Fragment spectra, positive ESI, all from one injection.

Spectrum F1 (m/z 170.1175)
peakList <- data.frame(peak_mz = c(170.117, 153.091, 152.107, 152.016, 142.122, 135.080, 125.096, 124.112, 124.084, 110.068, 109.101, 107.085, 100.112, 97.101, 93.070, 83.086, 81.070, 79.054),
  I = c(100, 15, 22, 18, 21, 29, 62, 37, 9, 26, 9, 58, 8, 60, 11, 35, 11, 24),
  ion = c("C9H16NO2+ (precursor)", "C9H13O2+ (NH3 lost)", "C9H14NO+ (H2O lost)", NA, "C8H16NO+ (CO lost)", "C9H11O+ (H2O + NH3 lost)", "C8H13O+ (CH3NO lost)", "C8H14N+ (CH2O2 lost)", NA, NA, "C8H13+ (CH3NO2 lost)", "C8H11+ (CH5NO2 lost)", "C6H14N+ (C3H2O2 lost)", "C7H13+ (C2H3NO2 lost)", "C7H9+ (C2H7NO2 lost)", "C6H11+ (C3H5NO2 lost)", "C6H9+ (C3H7NO2 lost)", "C6H7+ (C3H9NO2 lost)"))
Result: The ion is C9H16NO2+. Estimated probability 1.00. Eluted at 4.1 min.

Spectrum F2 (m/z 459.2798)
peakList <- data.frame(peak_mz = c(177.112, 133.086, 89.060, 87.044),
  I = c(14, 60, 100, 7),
  ion = c("C8H17O4+", "C6H13O3+", "C4H9O2+", "C4H7O2+"))
Result: The ion is C20H43O11+. Estimated probability 0.99. Eluted at 4.1 min.

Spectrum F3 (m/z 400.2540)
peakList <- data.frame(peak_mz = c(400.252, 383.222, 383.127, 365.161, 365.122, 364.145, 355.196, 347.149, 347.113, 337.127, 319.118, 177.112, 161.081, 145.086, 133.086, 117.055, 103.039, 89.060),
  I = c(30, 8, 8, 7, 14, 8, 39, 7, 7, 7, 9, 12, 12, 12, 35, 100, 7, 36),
  ion = c("C17H38NO9+ (precursor)", NA, NA, NA, NA, NA, "C15H31O9+ (C2H7N lost)", NA, NA, NA, NA, "C8H17O4+", "C7H13O4+", "C7H13O3+", "C6H13O3+", "C5H9O3+", "C4H7O3+", "C4H9O2+"))
Result: Ion C17H38NO9+, likely [M+NH4]+ of C17H34O9; structure open. Estimated probability 0.97. Eluted at 4.1 min.
Structure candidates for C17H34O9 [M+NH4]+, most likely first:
CCOC(=O)CCOCCOCCOCCOCCOCCOCCO 44%
CCOCCOCCOCCOCCOCCOCCOCC(=O)OC 3%
other 53%

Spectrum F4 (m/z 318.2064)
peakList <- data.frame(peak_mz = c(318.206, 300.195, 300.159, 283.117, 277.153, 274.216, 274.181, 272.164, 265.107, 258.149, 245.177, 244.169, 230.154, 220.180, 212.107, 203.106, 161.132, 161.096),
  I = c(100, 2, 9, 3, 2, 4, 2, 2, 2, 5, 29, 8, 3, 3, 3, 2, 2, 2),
  ion = c("C19H28NO3+ (precursor)", "C19H26NO2+ (H2O lost)", NA, NA, NA, "C18H28NO+ (CO2 lost)", "C17H24NO2+ (C2H4O lost)", "C17H22NO2+ (C2H6O lost)", NA, "C16H20NO2+ (C3H8O lost)", "C16H23NO+•", "C16H22NO+ (C3H6O2 lost)", "C15H20NO+ (C4H8O2 lost)", NA, NA, "C13H15O2+ (C6H13NO lost)", "C12H17+ (C7H11NO3 lost)", "C11H13O+ (C8H15NO2 lost)"))
Result: The ion is C19H28NO3+. Estimated probability 0.98. Eluted at 4.1 min.

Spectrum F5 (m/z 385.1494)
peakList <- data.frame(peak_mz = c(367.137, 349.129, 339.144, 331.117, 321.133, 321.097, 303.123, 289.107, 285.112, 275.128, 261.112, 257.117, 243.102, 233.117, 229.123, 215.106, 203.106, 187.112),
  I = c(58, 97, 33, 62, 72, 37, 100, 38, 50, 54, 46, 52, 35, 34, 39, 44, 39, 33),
  ion = c(NA, "C18H21O7+ (2 H2O lost)", "C17H23O7+ (CH2O2 lost)", "C18H19O6+ (3 H2O lost)", "C17H21O6+ (CH2O2 + H2O lost)", "C16H17O7+ (C2H8O2 lost)", "C17H19O5+ (CH6O4 lost)", "C16H17O5+ (C2H8O4 lost)", "C17H17O4+ (CH8O5 lost)", "C16H19O4+ (C2H6O5 lost)", "C15H17O4+ (C3H8O5 lost)", "C16H17O3+ (C2H8O6 lost)", "C15H15O3+ (C3H10O6 lost)", "C14H17O3+ (C4H8O6 lost)", "C15H17O2+ (C3H8O7 lost)", "C14H15O2+ (C4H10O7 lost)", "C13H15O2+ (C5H10O7 lost)", "C13H15O+ (C5H10O8 lost)"))
Result: Ion C18H25O9+, likely [M+H]+ of C18H24O9; structure open. Estimated probability 0.82. Eluted at 4.1 min.

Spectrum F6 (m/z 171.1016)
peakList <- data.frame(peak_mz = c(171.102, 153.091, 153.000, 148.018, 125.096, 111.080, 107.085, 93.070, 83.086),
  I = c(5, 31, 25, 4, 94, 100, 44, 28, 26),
  ion = c("C9H15O3+ (precursor)", "C9H13O2+ (H2O lost)", NA, NA, "C8H13O+ (CH2O2 lost)", "C7H11O+ (C2H4O2 lost)", "C8H11+ (CH2O2 + H2O lost)", "C7H9+ (C2H6O3 lost)", "C6H11+ (C3H4O3 lost)"))
Result: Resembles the [M+H]+ spectrum of 3-phenyllactic acid (O=C(O)C(O)Cc1ccccc1, m/z 167.0703); the precursor differs by +H4. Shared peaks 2, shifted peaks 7. So [M+H]+ of C9H14O3. Probably four more hydrogens; the site is not known. The scaffold is a hypothesis. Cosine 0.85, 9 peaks. Eluted at 4.2 min.

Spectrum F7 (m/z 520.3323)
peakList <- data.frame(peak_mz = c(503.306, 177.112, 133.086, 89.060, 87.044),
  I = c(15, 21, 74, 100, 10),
  ion = c("C22H47O12+ (NH3 lost)", "C8H17O4+ (piece *CCOCCOCCOCCO)", "C6H13O3+ (piece *CCOCCOCCO)", "C4H9O2+ (piece *CCOCCO)", "C4H7O2+"))
Result: [M+NH4]+, C22H46O12, OCCOCCOCCOCCOCCOCCOCCOCCOCCOCCOCCO, undecaethylene glycol [level 2]. Eluted at 4.3 min.

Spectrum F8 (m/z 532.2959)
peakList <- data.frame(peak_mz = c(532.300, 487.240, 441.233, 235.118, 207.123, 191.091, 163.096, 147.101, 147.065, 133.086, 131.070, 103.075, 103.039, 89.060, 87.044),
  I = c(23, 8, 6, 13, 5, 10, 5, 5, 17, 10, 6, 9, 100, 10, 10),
  ion = c("C22H46NO13+ (precursor)", "C20H39O13+ (C2H7N lost)", "C19H37O11+ (C3H9NO2 lost)", "C10H19O6+", "C9H19O5+", "C8H15O5+", "C7H15O4+", "C7H15O3+", "C6H11O4+", "C6H13O3+", "C6H11O3+", "C5H11O2+", "C4H7O3+", "C4H9O2+", "C4H7O2+"))
Result: Ion C22H46NO13+, likely [M+NH4]+ of C22H42O13; structure open. Estimated probability 0.96. Eluted at 4.3 min.
Structure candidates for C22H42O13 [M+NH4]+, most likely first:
COC(=O)CCOCCOCCOCCOCCOCCOCCOCCOCCOCC(=O)O 17%
O=CCOCCOCCOCCOCCOCCOCCOCCOCCOCCOCC(=O)O 17%
COC(=O)COCCOCCOCCOCCOCCOCCOCCOCCOCC(=O)OC 6%
CC(=O)OCCOCCOCCOCCOCCOCCOCCOCCOCCOCC(=O)O 6%
other 54%

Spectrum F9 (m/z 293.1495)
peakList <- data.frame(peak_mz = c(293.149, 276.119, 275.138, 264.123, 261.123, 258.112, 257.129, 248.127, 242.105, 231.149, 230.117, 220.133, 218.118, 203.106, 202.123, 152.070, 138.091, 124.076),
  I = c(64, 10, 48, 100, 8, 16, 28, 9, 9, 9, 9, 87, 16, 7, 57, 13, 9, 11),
  ion = c("C15H21N2O4+ (precursor)", NA, "C15H19N2O3+ (H2O lost)", "C14H18NO4+ (CH3N lost)", "C14H17N2O3+ (CH4O lost)", "C15H16NO3+ (H2O + NH3 lost)", "C15H17N2O2+ (2 H2O lost)", "C14H18NO3+ (CH3NO lost)", NA, "C14H19N2O+ (CH2O3 lost)", "C14H16NO2+ (CH5NO2 lost)", "C13H18NO2+ (C2H3NO2 lost)", "C13H16NO2+ (C2H5NO2 lost)", "C13H15O2+ (C2H6N2O2 lost)", "C13H16NO+ (C2H5NO3 lost)", "C8H10NO2+ (C7H11NO2 lost)", "C8H12NO+ (C7H9NO3 lost)", "C7H10NO+ (C8H11NO3 lost)"))
Result: Ion C15H21N2O4+, likely [M+H]+ of C15H20N2O4; structure open. Estimated probability 0.88. Eluted at 4.3 min.

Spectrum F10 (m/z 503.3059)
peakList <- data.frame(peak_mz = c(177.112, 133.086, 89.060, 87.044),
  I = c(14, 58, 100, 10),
  ion = c("C8H17O4+ (piece *CCOCCOCCOCCO)", "C6H13O3+ (piece *CCOCCOCCO)", "C4H9O2+ (piece *CCOCCO)", "C4H7O2+"))
Result: Neutral formula C22H46O12 ([M+H]+); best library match undecaethylene glycol, SMILES OCCOCCOCCOCCOCCOCCOCCOCCOCCOCCOCCO. Eluted at 4.3 min.

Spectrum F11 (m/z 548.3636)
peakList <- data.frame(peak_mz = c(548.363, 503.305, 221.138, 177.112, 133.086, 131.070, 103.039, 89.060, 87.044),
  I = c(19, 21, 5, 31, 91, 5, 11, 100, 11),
  ion = c("C24H54NO12+ (precursor)", "C22H47O12+ (C2H7N lost)", "C10H21O5+", "C8H17O4+", "C6H13O3+", "C6H11O3+", "C4H7O3+", "C4H9O2+", "C4H7O2+"))
Result: Ion C24H54NO12+, likely [M+NH4]+ of C24H50O12; structure open. Estimated probability 0.94. Eluted at 4.3 min.
Structure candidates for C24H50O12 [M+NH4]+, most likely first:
CCOCCOCCOCCOCCOCCOCCOCCOCCOCCOCCOCCO (in silico) 13%
other 87%

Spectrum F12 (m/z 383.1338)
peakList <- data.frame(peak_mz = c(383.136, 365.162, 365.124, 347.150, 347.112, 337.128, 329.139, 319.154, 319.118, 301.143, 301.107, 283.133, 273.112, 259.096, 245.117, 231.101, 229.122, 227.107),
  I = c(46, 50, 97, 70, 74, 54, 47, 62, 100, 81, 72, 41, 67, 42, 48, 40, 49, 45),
  ion = c("C18H23O9+ (precursor)", NA, "C18H21O8+ (H2O lost)", NA, "C18H19O7+ (2 H2O lost)", "C17H21O7+ (CH2O2 lost)", NA, NA, "C17H19O6+ (CH2O2 + H2O lost)", NA, "C17H17O5+ (CH6O4 lost)", NA, "C16H17O4+ (C2H6O5 lost)", "C15H15O4+ (C3H8O5 lost)", "C15H17O3+ (C3H6O6 lost)", "C14H15O3+ (C4H8O6 lost)", "C15H17O2+ (C3H6O7 lost)", "C15H15O2+ (C3H8O7 lost)"))
Result: Ion C18H23O9+, likely [M+H]+ of C18H22O9; structure open. Estimated probability 0.94. Eluted at 4.3 min.

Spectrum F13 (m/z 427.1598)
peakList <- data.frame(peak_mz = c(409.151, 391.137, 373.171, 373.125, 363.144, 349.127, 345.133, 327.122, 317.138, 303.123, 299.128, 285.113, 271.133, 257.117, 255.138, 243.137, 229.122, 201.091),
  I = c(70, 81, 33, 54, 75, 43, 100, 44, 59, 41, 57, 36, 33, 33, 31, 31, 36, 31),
  ion = c(NA, NA, NA, NA, "C19H23O7+ (CH2O2 + H2O lost)", "C18H21O7+ (C2H6O3 lost)", "C19H21O6+ (CH6O4 lost)", "C19H19O5+ (CH8O5 lost)", "C18H21O5+ (C2H6O5 lost)", "C17H19O5+ (C3H8O5 lost)", "C18H19O4+ (C2H8O6 lost)", "C17H17O4+ (C3H10O6 lost)", "C17H19O3+ (C3H8O7 lost)", "C16H17O3+ (C4H10O7 lost)", "C17H19O2+ (C3H8O8 lost)", "C16H19O2+ (C4H8O8 lost)", "C15H17O2+ (C5H10O8 lost)", "C13H13O2+"))
Result: Ion C20H27O10+, likely [M+H]+ of C20H26O10; structure open. Estimated probability 0.93. Eluted at 4.3 min.

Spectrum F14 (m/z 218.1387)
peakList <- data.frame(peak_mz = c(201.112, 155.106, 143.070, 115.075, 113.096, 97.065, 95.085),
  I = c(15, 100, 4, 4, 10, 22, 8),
  ion = c("C10H17O4+ (NH3 lost)", "C9H15O2+ (CH5NO2 lost)", "C7H11O3+ (C3H9NO lost)", "C6H11O2+ (C4H9NO2 lost)", "C7H13O+ (C3H7NO3 lost)", "C6H9O+ (C4H11NO3 lost)", "C7H11+ (C3H9NO4 lost)"))
Result: The ion is C10H20NO4+. Estimated probability 1.00. Eluted at 4.4 min.

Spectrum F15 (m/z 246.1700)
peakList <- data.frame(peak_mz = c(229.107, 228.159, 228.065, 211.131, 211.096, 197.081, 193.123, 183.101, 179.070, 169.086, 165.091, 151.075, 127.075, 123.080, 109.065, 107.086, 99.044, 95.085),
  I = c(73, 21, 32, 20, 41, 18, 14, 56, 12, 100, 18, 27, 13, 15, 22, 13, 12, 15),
  ion = c(NA, "C12H22NO3+ (H2O lost)", NA, NA, NA, NA, "C12H17O2+ (2 H2O + NH3 lost)", "C10H15O3+ (C2H9NO lost)", NA, "C9H13O3+ (C3H11NO lost)", "C10H13O2+ (C2H11NO2 lost)", "C9H11O2+ (C3H13NO2 lost)", "C7H11O2+ (C5H13NO2 lost)", "C8H11O+ (C4H13NO3 lost)", "C7H9O+ (C5H15NO3 lost)", "C8H11+ (C4H13NO4 lost)", "C5H7O2+ (C7H17NO2 lost)", "C7H11+ (C5H13NO4 lost)"))
Result: The ion is C12H24NO4+. Estimated probability 1.00. Eluted at 4.4 min.

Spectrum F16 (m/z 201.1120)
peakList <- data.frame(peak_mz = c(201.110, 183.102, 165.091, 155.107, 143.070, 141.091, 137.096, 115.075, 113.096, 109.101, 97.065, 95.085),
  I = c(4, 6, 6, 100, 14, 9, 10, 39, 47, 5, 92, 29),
  ion = c("C10H17O4+ (precursor)", "C10H15O3+ (H2O lost)", "C10H13O2+ (2 H2O lost)", "C9H15O2+ (CH2O2 lost)", "C7H11O3+ (C3H6O lost)", "C8H13O2+ (C2H4O2 lost)", "C9H13O+ (CH2O2 + H2O lost)", "C6H11O2+ (C4H6O2 lost)", "C7H13O+ (C3H4O3 lost)", "C8H13+ (C2H4O4 lost)", "C6H9O+ (C4H8O3 lost)", "C7H11+ (C3H6O4 lost)"))
Result: The ion is C10H17O4+. Possibly formed in the source. Estimated probability 0.99. Eluted at 4.4 min.

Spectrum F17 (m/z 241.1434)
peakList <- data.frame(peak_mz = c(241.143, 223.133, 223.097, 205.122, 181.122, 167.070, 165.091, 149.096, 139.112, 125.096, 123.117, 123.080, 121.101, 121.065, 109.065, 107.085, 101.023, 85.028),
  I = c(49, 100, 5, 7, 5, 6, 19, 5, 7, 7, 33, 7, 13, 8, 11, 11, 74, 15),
  ion = c("C13H21O4+ (precursor)", "C13H19O3+ (H2O lost)", NA, "C13H17O2+ (2 H2O lost)", "C11H17O2+ (C2H4O2 lost)", "C9H11O3+ (C4H10O lost)", "C10H13O2+ (C3H8O2 lost)", "C10H13O+ (C3H8O3 lost)", "C9H15O+ (C4H6O3 lost)", "C8H13O+ (C5H8O3 lost)", "C9H15+ (C4H6O4 lost)", "C8H11O+ (C5H10O3 lost)", "C9H13+ (C4H8O4 lost)", "C8H9O+ (C5H12O3 lost)", "C7H9O+ (C6H12O3 lost)", "C8H11+ (C5H10O4 lost)", "C4H5O3+ (C9H16O lost)", "C4H5O2+ (C9H16O2 lost)"))
Result: Ion C13H21O4+, likely [M+H]+ of C13H20O4; structure open. Estimated probability 0.95. Eluted at 4.4 min.

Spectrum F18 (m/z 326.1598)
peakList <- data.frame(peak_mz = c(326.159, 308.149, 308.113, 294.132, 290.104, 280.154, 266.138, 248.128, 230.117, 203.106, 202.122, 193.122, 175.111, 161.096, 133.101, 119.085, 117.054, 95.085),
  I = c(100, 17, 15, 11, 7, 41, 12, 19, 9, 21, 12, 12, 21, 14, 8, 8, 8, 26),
  ion = c("C16H24NO6+ (precursor)", "C16H22NO5+ (H2O lost)", NA, NA, NA, "C15H22NO4+ (CH2O2 lost)", "C14H20NO4+ (C2H4O2 lost)", "C14H18NO3+ (C2H6O3 lost)", "C14H16NO2+ (C2H8O4 lost)", "C13H15O2+ (C3H9NO4 lost)", "C13H16NO+ (C3H8O5 lost)", "C12H17O2+ (C4H7NO4 lost)", "C12H15O+ (C4H9NO5 lost)", "C11H13O+ (C5H11NO5 lost)", "C10H13+ (C6H11NO6 lost)", "C9H11+", NA, "C7H11+"))
Result: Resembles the [M+H]+ spectrum of 3-Pyrrolidineacetic acid, 2-carboxy-4-[(1Z,3E,5R)-5-carboxy-1-methyl-1,3-hexadien-1-yl]-, (2S,3S,4S)- (CC(=CC=CC(C)C(=O)O)C1CNC(C(=O)O)C1CC(=O)O, m/z 312.1442); the precursor differs by +CH2. 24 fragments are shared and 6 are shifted. Formula C16H23NO6, [M+H]+. The scaffold is a hypothesis. Eluted at 4.4 min.

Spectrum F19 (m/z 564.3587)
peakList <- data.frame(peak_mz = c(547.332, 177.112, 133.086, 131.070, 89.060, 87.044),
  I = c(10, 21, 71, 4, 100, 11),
  ion = c("C24H51O13+ (NH3 lost)", "C8H17O4+ (piece *CCOCCOCCOCCO)", "C6H13O3+ (piece *CCOCCOCCO)", "C6H11O3+", "C4H9O2+ (piece *CCOCCO)", "C4H7O2+"))
Result: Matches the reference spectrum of dodecaethylene glycol. Formula C24H50O13, ion [M+NH4]+, structure C(COCCOCCOCCOCCO)OCCOCCOCCOCCOCCOCCOCCO. Eluted at 4.4 min.

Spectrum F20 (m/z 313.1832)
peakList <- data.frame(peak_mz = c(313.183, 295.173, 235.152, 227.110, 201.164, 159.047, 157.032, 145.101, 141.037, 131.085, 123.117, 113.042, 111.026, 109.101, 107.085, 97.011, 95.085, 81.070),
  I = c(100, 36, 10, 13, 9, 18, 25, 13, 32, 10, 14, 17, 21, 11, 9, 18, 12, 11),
  ion = c("C17H29O3S+ (precursor)", "C17H27O2S+ (H2O lost)", "C15H23S+ (C2H6O3 lost)", "C12H19O2S+ (C5H10O lost)", "C15H21+ (C2H8O3S lost)", "C7H11O2S+ (C10H18O lost)", "C7H9O2S+ (C10H20O lost)", "C11H13+ (C6H16O3S lost)", "C7H9OS+ (C10H20O2 lost)", "C10H11+ (C7H18O3S lost)", "C9H15+ (C8H14O3S lost)", "C6H9S+", "C6H7S+", "C8H13+", "C8H11+", "C5H5S+", "C7H11+", "C6H9+"))
Result: Tentative composition C17H29O3S+. Estimated probability 0.85. Eluted at 4.5 min.

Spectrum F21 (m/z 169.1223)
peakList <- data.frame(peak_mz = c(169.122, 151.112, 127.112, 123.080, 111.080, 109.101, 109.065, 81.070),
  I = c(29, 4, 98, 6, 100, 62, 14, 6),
  ion = c("C10H17O2+ (precursor)", "C10H15O+ (H2O lost)", "C8H15O+ (C2H2O lost)", "C8H11O+ (C2H6O lost)", "C7H11O+ (C3H6O lost)", "C8H13+ (C2H4O2 lost)", "C7H9O+ (C3H8O lost)", "C6H9+ (C4H8O2 lost)"))
Result: The ion is C10H17O2+. Estimated probability 1.00. Eluted at 4.5 min.

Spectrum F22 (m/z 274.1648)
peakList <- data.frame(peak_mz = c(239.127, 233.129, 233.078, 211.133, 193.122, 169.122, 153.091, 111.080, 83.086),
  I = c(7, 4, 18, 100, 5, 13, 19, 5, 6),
  ion = c("C13H19O4+ (H2O + NH3 lost)", NA, NA, "C12H19O3+ (CH5NO2 lost)", "C12H17O2+ (CH7NO3 lost)", "C10H17O2+ (C3H7NO3 lost)", "C9H13O2+ (C4H11NO3 lost)", "C7H11O+ (C6H13NO4 lost)", "C6H11+ (C7H13NO5 lost)"))
Result: Ion C13H24NO5+, likely [M+NH4]+ of C13H20O5; structure open. Estimated probability 0.96. Eluted at 4.5 min.

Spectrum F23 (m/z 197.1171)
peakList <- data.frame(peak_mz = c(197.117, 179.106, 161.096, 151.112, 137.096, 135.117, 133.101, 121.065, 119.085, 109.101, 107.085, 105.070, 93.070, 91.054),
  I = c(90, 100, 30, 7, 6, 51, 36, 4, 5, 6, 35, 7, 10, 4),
  ion = c("C11H17O3+ (precursor)", "C11H15O2+ (H2O lost)", "C11H13O+ (2 H2O lost)", "C10H15O+ (CH2O2 lost)", "C9H13O+ (C2H4O2 lost)", "C10H15+ (CH2O3 lost)", "C10H13+ (CH2O2 + H2O lost)", "C8H9O+ (C3H8O2 lost)", "C9H11+ (C2H6O3 lost)", "C8H13+ (C3H4O3 lost)", "C8H11+ (C3H6O3 lost)", "C8H9+ (C3H8O3 lost)", "C7H9+ (C4H8O3 lost)", "C7H7+ (C4H10O3 lost)"))
Result: Loliolide, C11H16O3, [M+H]+, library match (level 2). SMILES CC1(C)CC(O)CC2(C)OC(=O)C=C12. Eluted at 4.5 min.

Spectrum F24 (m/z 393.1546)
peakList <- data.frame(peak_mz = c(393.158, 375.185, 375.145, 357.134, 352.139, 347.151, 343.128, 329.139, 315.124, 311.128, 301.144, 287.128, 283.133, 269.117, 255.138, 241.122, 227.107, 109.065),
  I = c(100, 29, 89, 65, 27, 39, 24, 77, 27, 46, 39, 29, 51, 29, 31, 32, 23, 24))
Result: No confident match or formula. Eluted at 4.6 min.

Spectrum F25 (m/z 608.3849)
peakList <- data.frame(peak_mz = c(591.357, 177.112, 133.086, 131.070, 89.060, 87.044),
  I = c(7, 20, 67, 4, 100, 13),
  ion = c(NA, "C8H17O4+", "C6H13O3+", NA, "C4H9O2+", "C4H7O2+"))
Result: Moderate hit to HO-PEG13-OH, OCCOCCOCCOCCOCCOCCOCCOCCOCCOCCOCCOCCOCCO; C26H54O14 as [M+NH4]+. The formula is firmer than the structure. Eluted at 4.6 min.

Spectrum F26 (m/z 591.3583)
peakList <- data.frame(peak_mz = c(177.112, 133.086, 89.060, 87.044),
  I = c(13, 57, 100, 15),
  ion = c("C8H17O4+ (piece *CCOCCOCCOCCO)", "C6H13O3+ (piece *CCOCCOCCO)", "C4H9O2+ (piece *CCOCCO)", "C4H7O2+"))
Result: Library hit: HO-PEG13-OH; C26H54O14; [M+H]+; OCCOCCOCCOCCOCCOCCOCCOCCOCCOCCOCCOCCOCCO. Eluted at 4.6 min.

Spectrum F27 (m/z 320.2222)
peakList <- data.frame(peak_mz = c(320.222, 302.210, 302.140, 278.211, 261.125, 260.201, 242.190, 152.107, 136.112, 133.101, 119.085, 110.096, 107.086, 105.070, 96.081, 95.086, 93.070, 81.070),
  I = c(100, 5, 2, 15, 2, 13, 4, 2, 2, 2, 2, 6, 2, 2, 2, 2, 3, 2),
  ion = c("C19H30NO3+ (precursor)", "C19H28NO2+ (H2O lost)", NA, "C17H28NO2+ (C2H2O lost)", NA, "C17H26NO+ (C2H4O2 lost)", "C17H24N+ (C2H6O3 lost)", "C9H14NO+ (C10H16O2 lost)", "C9H14N+ (C10H16O3 lost)", "C10H13+ (C9H17NO3 lost)", "C9H11+", "C7H12N+", "C8H11+", "C8H9+", "C6H10N+", "C7H11+", "C7H9+", "C6H9+"))
Result: The ion is C19H30NO3+. Estimated probability 1.00. Eluted at 4.7 min.

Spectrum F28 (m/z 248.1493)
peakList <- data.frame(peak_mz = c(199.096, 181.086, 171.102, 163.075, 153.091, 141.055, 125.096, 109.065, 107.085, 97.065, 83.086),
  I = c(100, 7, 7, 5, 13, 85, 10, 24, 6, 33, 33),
  ion = c("C10H15O4+ (CH7NO lost)", "C10H13O3+ (CH9NO2 lost)", "C9H15O3+ (C2H7NO2 lost)", "C10H11O2+ (CH11NO3 lost)", "C9H13O2+ (C2H9NO3 lost)", NA, "C8H13O+ (C3H9NO4 lost)", "C7H9O+ (C4H13NO4 lost)", "C8H11+ (C3H11NO5 lost)", "C6H9O+ (C5H13NO4 lost)", "C6H11+ (C5H11NO5 lost)"))
Result: Ion C11H22NO5+, likely [M+NH4]+ of C11H18O5; structure open. Estimated probability 0.99. Eluted at 4.7 min.

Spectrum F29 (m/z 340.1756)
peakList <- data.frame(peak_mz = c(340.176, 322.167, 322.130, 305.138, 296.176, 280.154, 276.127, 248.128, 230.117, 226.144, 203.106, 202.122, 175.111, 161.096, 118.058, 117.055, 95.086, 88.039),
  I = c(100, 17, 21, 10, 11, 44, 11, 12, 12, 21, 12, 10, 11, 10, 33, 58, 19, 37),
  ion = c("C17H26NO6+ (precursor)", NA, NA, "C17H21O5+ (H2O + NH3 lost)", NA, "C15H22NO4+ (C2H4O2 lost)", NA, "C14H18NO3+ (C3H8O3 lost)", "C14H16NO2+ (C3H10O4 lost)", "C12H20NO3+ (C5H6O3 lost)", "C13H15O2+ (C4H11NO4 lost)", "C13H16NO+ (C4H10O5 lost)", "C12H15O+ (C5H11NO5 lost)", "C11H13O+ (C6H13NO5 lost)", NA, "C5H9O3+", "C7H11+", "C3H6NO2+"))
Result: The ion is C17H26NO6+. Estimated probability 1.00. Eluted at 4.7 min.

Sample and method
Source given for the study: environmental samples
MS platform: Q Exactive
Preparation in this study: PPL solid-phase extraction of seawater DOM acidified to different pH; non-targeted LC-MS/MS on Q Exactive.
This injection: treatment: sample pH 5 before extraction; material: seawater dissolved organic matter; setting: coastal pier, seawater; extract: PPL solid-phase extraction at pH 5
Dataset: Non-targted LC-MS/MS of SIO Pier DOM samples pH-opti
Tags: DOM, non-targted metabolomics, San Diego, Ocean
